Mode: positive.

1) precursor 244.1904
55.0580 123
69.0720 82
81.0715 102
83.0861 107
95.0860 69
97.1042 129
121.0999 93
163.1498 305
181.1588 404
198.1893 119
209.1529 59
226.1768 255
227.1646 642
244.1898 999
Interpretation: The ion is C13H26NO3+. Another ion of the same compound would help confirm this. (p = 0.97). Retention 3.3 min.
Peaks: 83.0861 = C6H11+ loss of C7H15NO3; 95.0860 = C7H11+ loss of C6H15NO3; 181.1588 = C12H21O+ loss of CH5NO2; 209.1529 = C13H21O2+ loss of H2O + NH3; 227.1646 = C13H23O3+ loss of NH3; 244.1898 = precursor

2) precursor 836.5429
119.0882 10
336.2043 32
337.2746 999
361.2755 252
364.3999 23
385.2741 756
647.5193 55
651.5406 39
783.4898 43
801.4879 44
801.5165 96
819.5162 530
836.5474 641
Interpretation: The ion is C46H79NO10P+. Likely class: Glycerophospholipids. (p = 0.99). Retention 4.7 min.
Peaks: 337.2746 = C21H37O3+; 361.2755 = C26H35N+•; 385.2741 = C25H37O3+; 819.5162 = C46H76O10P+ loss of NH3; 836.5474 = precursor

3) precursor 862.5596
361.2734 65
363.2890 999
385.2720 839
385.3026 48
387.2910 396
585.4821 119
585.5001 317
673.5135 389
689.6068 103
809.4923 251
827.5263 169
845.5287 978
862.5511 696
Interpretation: Level 4: C48H81NO10P+. Retention 4.9 min.
Peaks: 361.2734 = C23H37O3+; 363.2890 = C23H39O3+; 673.5135 = C38H74O7P+ loss of C10H7NO3; 845.5287 = C48H78O10P+ loss of NH3; 862.5511 = precursor

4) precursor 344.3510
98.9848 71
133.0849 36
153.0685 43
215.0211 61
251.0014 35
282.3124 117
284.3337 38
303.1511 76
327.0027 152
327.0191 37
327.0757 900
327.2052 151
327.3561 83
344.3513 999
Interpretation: Unassigned. Retention 5.2 min.

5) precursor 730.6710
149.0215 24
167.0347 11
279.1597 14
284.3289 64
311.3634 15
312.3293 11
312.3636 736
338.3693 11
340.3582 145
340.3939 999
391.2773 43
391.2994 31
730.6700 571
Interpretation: The ion is best explained as C47H88NO4+. Retention 5.3 min.
Peaks: 312.3636 = C21H46N+; 340.3582 = C22H46NO+; 340.3939 = C23H50N+; 730.6700 = precursor

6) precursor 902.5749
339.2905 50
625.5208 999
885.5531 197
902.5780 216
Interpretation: The ion is C47H85NO13P+. (p = 1.00). Retention 5.4 min.
Peaks: 339.2905 = C21H39O3+; 902.5780 = precursor

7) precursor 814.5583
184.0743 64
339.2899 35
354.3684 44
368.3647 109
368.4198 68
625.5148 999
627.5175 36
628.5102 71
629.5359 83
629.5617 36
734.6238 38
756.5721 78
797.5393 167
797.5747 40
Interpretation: phosphatidylglycerol (or its isomer BMP); PG 38:5; C44H77O10P; [M+NH4]+. Only the total of carbons and double bonds is known. Retention 5.6 min.
Peaks: 629.5359 = C37H73O7+ loss of C7H8NO3P

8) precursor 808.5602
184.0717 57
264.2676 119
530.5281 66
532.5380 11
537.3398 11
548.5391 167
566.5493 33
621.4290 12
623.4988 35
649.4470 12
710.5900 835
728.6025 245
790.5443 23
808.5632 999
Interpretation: Ion C42H82NO11S+, likely [M+H]+ of C42H81NO11S; structure open. (p = 0.97). Retention 5.7 min.
Peaks: 264.2676 = C18H34N+; 530.5281 = C36H68NO+; 548.5391 = C36H70NO2+; 710.5900 = C42H80NO7+ loss of H2O4S; 728.6025 = C42H82NO8+ loss of SO3; 808.5632 = precursor
Candidates for C42H81NO11S [M+H]+, with the chance of each: CCCCCCCCCCCCCC=CC(O)C(COC1OC(CO)C(OS(=O)(=O)O)C(O)C1O)NC(=O)CCCCCCCCCCCCCCCCC, p=23%; CCCCCC=CC(O)C(COC1OC(CO)C(O)C(OSOOO)C1O)NC(=O)CCCCCCCCCCCCCCCCCCCCCCCCC, p=4%; none of these, p=73%

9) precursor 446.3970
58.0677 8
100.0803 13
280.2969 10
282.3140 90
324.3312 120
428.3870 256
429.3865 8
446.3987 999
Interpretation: The ion is C29H52NO2+. (p = 0.99). Retention 5.8 min.
Peaks: 282.3140 = C19H40N+ loss of C10H12O2; 428.3870 = C29H50NO+ loss of H2O; 446.3987 = precursor

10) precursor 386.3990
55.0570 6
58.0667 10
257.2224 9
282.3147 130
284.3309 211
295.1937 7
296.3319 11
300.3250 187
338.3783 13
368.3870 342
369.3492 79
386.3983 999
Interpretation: The ion is C24H52NO2+. (p = 0.99). Retention 6.0 min.
Peaks: 282.3147 = C19H40N+ loss of C5H12O2; 284.3309 = C19H42N+ loss of C5H10O2; 300.3250 = C19H42NO+ loss of C5H10O; 368.3870 = C24H50NO+ loss of H2O; 386.3983 = precursor

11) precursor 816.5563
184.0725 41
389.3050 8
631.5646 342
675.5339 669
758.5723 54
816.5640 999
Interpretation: The ion is best explained as C47H79NO8P+. Retention 6.5 min.
Peaks: 184.0725 = C5H15NO4P+; 631.5646 = C41H75O4+ loss of C6H4NO4P; 675.5339 = C45H71O4+ loss of C2H8NO4P

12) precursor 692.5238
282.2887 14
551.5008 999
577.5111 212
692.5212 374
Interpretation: The ion is C37H75NO8P+. (p = 1.00). Retention 6.7 min.
Peaks: 551.5008 = C35H67O4+ loss of C2H8NO4P; 692.5212 = precursor

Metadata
Species: Mus musculus
This injection: strain: C57BL/6; material: dorsal root ganglia; treatment: high-fat diet; time: 16 weeks of age
Dataset: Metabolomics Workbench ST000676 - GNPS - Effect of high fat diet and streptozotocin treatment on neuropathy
